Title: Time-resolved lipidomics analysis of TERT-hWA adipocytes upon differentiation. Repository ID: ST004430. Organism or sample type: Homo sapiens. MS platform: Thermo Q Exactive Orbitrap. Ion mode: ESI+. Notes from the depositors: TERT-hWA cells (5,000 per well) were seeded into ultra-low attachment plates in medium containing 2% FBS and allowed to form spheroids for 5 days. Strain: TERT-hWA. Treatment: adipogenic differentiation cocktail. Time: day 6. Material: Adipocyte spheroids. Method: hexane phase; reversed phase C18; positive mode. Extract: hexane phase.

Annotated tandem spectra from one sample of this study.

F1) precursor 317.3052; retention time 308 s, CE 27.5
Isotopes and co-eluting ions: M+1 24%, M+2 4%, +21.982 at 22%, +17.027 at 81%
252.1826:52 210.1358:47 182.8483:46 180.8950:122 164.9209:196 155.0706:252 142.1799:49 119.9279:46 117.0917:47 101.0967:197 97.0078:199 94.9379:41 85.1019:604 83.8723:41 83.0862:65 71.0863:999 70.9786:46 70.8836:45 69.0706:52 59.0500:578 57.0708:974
Likely formula C19H40O3 ([M+H]+, ion C19H41O3+).
Peaks:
57.0708 C4H9+
59.0500 C3H7O+
69.0706 C5H9+
71.0863 C5H11+
83.0862 C6H11+
85.1019 C6H13+
101.0967 C6H13O+
117.0917 C6H13O2+

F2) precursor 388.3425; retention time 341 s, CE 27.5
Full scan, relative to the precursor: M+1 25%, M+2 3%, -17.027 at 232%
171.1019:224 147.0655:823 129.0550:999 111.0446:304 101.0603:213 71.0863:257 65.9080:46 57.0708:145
The ion is C22H46NO4+. Class: Fatty Acyls.
Peaks:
57.0708 C4H9+
71.0863 C5H11+
101.0603 C5H9O2+
111.0446 C6H7O2+
129.0550 C6H9O3+
147.0655 C6H11O4+
171.1019 C9H15O3+

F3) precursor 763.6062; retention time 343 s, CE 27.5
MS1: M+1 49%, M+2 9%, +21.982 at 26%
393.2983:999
The ion is C44H84NaO8+. Class: Fatty Acyls.
Peaks:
393.2983 C22H42NaO4+

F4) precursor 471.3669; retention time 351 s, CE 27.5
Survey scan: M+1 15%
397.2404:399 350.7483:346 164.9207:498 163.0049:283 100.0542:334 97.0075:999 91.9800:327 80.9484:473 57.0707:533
No confident match or formula.

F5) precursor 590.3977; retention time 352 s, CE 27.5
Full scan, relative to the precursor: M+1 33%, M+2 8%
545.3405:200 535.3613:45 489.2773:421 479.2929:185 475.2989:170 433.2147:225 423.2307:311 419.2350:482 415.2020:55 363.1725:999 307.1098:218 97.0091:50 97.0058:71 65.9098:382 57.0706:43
Unknown.

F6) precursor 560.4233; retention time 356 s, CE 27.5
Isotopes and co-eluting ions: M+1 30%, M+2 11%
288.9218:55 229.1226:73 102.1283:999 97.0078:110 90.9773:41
Not annotated.

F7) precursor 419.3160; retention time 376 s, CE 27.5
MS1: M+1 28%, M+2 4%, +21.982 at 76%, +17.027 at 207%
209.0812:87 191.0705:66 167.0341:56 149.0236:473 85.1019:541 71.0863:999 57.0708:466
Best formula C26H42O4 as [M+H]+; not identified further.
Peaks:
57.0708 C4H9+
71.0863 C5H11+
85.1019 C6H13+
149.0236 C8H5O3+
167.0341 C8H7O4+
191.0705 C11H11O3+
209.0812 C11H13O4+

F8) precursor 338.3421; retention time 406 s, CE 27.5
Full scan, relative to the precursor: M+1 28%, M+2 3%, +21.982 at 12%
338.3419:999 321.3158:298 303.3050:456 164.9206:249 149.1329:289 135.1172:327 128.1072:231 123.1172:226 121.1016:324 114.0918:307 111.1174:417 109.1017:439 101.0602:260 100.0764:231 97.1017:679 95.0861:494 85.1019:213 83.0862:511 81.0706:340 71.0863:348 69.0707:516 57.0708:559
The ion is C22H44NO+.
Peaks:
57.0708 C4H9+
69.0707 C5H9+
71.0863 C5H11+
81.0706 C6H9+
83.0862 C6H11+
85.1019 C6H13+
95.0861 C7H11+
97.1017 C7H13+
100.0764 C5H10NO+
109.1017 C8H13+
111.1174 C8H15+
114.0918 C6H12NO+
121.1016 C9H13+
123.1172 C9H15+
128.1072 C7H14NO+
135.1172 C10H15+
149.1329 C11H17+
303.3050 C22H39+
321.3158 C22H41O+
338.3419 C22H44NO+ (precursor)

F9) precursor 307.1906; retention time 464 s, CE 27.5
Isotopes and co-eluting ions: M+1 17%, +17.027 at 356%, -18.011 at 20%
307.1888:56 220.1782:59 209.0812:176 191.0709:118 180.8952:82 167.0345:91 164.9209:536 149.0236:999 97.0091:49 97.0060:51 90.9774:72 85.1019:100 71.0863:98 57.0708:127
Likely formula C18H26O4 ([M+H]+, ion C18H27O4+).
Peaks:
57.0708 C4H9+
71.0863 C5H11+
85.1019 C6H13+
149.0236 C8H5O3+
167.0345 C8H7O4+
191.0709 C11H11O3+
209.0812 C11H13O4+
307.1888 C18H27O4+ (precursor)

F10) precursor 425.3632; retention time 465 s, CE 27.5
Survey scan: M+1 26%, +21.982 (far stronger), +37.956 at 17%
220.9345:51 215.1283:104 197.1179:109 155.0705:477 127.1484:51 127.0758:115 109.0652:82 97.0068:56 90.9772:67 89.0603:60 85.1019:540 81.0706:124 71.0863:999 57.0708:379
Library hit: DINCH; C26H48O4; [M+H]+; CC(C)CCCCCCOC(=O)C1CCCCC1C(=O)OCCCCCCC(C)C.
Peaks:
57.0708 C4H9+
71.0863 C5H11+
81.0706 C6H9+
85.1019 C6H13+
109.0652 C7H9O+
127.0758 C7H11O2+
127.1484 C9H19+
155.0705 C8H11O3+

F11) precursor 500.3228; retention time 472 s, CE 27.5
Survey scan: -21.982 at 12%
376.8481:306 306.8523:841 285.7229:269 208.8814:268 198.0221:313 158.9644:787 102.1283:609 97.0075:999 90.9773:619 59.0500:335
No annotation.

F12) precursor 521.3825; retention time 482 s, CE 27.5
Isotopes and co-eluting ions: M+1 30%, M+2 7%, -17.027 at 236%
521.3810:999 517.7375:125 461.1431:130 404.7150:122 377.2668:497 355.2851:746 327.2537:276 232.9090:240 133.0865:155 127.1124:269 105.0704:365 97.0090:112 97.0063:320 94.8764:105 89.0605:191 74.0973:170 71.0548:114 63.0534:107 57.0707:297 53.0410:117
Likely formula C29H54O6 ([M+Na]+, ion C29H54NaO6+).
Peaks:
57.0707 C4H9+
105.0704 C8H9+
127.1124 C8H15O+
327.2537 C19H35O4+
355.2851 C21H39O4+
377.2668 C21H38NaO4+
521.3810 C29H54NaO6+ (precursor)

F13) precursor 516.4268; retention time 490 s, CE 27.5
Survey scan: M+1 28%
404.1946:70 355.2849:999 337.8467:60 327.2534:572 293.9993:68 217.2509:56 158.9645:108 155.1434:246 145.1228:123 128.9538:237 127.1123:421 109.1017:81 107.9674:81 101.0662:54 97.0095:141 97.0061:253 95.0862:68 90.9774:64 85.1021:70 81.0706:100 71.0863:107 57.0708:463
Likely formula C29H54O6 ([M+NH4]+, ion C29H58NO6+). Class: Glycerolipids.
Peaks:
57.0708 C4H9+
71.0863 C5H11+
81.0706 C6H9+
85.1021 C6H13+
95.0862 C7H11+
109.1017 C8H13+
127.1123 C8H15O+
145.1228 C8H17O2+
155.1434 C10H19O+
327.2534 C19H35O4+
355.2849 C21H39O4+

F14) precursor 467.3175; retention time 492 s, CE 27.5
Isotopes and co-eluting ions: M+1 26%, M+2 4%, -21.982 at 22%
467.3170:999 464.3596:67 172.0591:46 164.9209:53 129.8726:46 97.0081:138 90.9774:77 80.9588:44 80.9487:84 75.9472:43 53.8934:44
Not annotated.

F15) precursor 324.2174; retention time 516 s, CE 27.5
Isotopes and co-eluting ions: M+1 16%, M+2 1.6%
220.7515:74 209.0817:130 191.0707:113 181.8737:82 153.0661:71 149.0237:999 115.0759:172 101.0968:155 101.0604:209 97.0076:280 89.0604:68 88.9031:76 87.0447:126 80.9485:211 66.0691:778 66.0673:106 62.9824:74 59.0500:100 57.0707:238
The ion is C18H30NO4+.
Peaks:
57.0707 C4H9+
59.0500 C3H7O+
87.0447 C4H7O2+
101.0604 C5H9O2+
101.0968 C6H13O+
115.0759 C6H11O2+
149.0237 C8H5O3+
209.0817 C11H13O4+
Candidates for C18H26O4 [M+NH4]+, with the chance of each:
2-O-heptyl 1-O-propyl benzene-1,2-dicarboxylate, CCCCCCCOC(=O)c1ccccc1C(=O)OCCC 16%
CCCOC(=O)c1ccccc1C(=O)OC(C(C)C)C(C)C 6%
4-O-heptyl 1-O-propyl benzene-1,4-dicarboxylate, CCCCCCCOC(=O)c1ccc(C(=O)OCCC)cc1 5%
3-O-heptyl 1-O-propyl benzene-1,3-dicarboxylate, CCCCCCCOC(=O)c1cccc(C(=O)OCCC)c1 3%
other 70%

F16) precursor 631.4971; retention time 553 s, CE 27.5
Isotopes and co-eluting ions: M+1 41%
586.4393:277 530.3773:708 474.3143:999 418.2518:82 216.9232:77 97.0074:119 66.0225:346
Not annotated.

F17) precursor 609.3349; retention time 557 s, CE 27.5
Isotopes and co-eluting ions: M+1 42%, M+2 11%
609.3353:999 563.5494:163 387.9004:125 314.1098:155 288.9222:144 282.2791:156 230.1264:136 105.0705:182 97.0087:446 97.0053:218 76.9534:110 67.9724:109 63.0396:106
Unassigned.

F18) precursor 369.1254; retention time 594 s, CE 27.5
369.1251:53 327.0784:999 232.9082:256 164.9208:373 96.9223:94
Likely formula C21H21O4P ([M+H]+, ion C21H22O4P+).
Peaks:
327.0784 C18H16O4P+
369.1251 C21H22O4P+ (precursor)
Candidates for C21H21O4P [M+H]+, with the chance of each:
2-Isopropylphenyl diphenyl phosphate, CC(C)c1ccccc1OP(=O)(Oc1ccccc1)Oc1ccccc1 24%
diphenyl (4-propan-2-ylphenyl) phosphate, CC(C)c1ccc(OP(=O)(Oc2ccccc2)Oc2ccccc2)cc1 7%
other 69%

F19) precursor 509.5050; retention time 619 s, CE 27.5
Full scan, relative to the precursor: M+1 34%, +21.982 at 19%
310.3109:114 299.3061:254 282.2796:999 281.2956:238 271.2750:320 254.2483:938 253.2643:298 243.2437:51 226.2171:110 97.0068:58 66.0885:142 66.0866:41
Likely formula C32H64N2O2 ([M+H]+, ion C32H65N2O2+). Class: Fatty Acyls.
Peaks:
226.2171 C14H28NO+
243.2437 C14H31N2O+
253.2643 C16H33N2+
254.2483 C16H32NO+
271.2750 C16H35N2O+
281.2956 C18H37N2+
282.2796 C18H36NO+
299.3061 C18H39N2O+
310.3109 C20H40NO+
Candidates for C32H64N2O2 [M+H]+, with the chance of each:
N-[2-(tetradecanoylamino)ethyl]hexadecanamide, CCCCCCCCCCCCCCCC(=O)NCCNC(=O)CCCCCCCCCCCCC 50%
other 50%

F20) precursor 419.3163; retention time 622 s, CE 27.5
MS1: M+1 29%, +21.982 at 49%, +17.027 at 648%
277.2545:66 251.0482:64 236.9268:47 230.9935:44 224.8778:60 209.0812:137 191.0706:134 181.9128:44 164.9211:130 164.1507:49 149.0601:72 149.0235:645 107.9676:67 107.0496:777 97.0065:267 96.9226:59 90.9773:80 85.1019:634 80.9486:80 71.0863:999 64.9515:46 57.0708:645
Likely formula C26H42O4 ([M+H]+, ion C26H43O4+).
Peaks:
57.0708 C4H9+
71.0863 C5H11+
85.1019 C6H13+
107.0496 C7H7O+
149.0235 C8H5O3+
149.0601 C9H9O2+
191.0706 C11H11O3+
209.0812 C11H13O4+
277.2545 C19H33O+

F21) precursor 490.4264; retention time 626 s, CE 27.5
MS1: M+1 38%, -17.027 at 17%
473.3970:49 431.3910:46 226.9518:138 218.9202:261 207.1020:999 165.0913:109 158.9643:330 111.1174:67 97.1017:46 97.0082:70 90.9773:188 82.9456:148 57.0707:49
alpha-TOCHOPHERYL ACETATE, CC(=O)Oc1c(C)c(C)c2c(c1C)CCC(C)(CCCC(C)CCCC(C)CCCC(C)C)O2 or a close isomer (C31H52O3, [M+NH4]+). Class: Prenol lipids.
Peaks:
57.0707 C4H9+
97.1017 C7H13+
111.1174 C8H15+
165.0913 C10H13O2+
207.1020 C12H15O3+
431.3910 C29H51O2+
Candidates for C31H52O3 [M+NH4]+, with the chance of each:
alpha-TOCHOPHERYL ACETATE, CC(=O)Oc1c(C)c(C)c2c(c1C)CCC(C)(CCCC(C)CCCC(C)CCCC(C)C)O2 23%
CC(=O)Oc1c(C)c(C)c(O)c(CCC(C)=CCCC(C)CCCC(C)CCCC(C)C)c1C 11%
CC(=O)Oc1c(C)c(C)c2c(c1C)CCC(C)(CCCCC(C)CCCC(C)CCC(C)C)O2 9%
CCCCCCCCCCCCCCCCC1(C)CCc2c(C)c(OC(C)=O)c(C)c(C)c2O1 7%
CCC(C)CCCC(C)CCCC(C)CCC1(C)CCc2c(C)c(OC(C)=O)c(C)c(C)c2O1 4%
other 46%

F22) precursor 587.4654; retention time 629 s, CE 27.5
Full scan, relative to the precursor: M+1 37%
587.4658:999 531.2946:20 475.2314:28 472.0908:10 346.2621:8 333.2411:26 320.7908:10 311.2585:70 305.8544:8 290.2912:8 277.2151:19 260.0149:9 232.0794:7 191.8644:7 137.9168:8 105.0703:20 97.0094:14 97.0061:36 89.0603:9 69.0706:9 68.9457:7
Ion formula probably C35H64NaO5+.
Peaks:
69.0706 C5H9+
105.0703 C8H9+
277.2151 C16H30NaO2+
311.2585 C19H35O3+
333.2411 C19H34NaO3+
587.4658 C35H64NaO5+ (precursor)

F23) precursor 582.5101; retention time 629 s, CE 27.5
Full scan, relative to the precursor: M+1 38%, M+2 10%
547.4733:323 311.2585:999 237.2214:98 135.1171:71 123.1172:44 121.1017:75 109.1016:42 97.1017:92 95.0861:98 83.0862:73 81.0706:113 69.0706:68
Head-group and chain ions give diacylglycerol: DG 16:1_16:1, C35H64O5, [M+NH4]+.
Peaks:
69.0706 C5H9+
81.0706 C6H9+
83.0862 C6H11+
95.0861 C7H11+
97.1017 C7H13+
109.1016 C8H13+
121.1017 C9H13+
123.1172 C9H15+
135.1171 C10H15+
237.2214 C16H29O+
311.2585 C19H35O3+
547.4733 C35H63O4+

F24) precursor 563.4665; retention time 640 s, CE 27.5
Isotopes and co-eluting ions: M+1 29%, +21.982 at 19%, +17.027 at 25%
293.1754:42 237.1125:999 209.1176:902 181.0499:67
Likely formula C35H62O5 ([M+H]+, ion C35H63O5+).
Peaks:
181.0499 C9H9O4+
209.1176 C12H17O3+
237.1125 C13H17O4+
293.1754 C17H25O4+

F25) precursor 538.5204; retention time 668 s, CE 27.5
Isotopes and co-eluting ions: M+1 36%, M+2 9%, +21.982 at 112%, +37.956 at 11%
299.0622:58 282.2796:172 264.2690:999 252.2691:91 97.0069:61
Lipid: Cer 18:1;O2/16:0 (C34H67NO3, [M+H]+).
Peaks:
252.2691 C17H34N+
264.2690 C18H34N+
282.2796 C18H36NO+
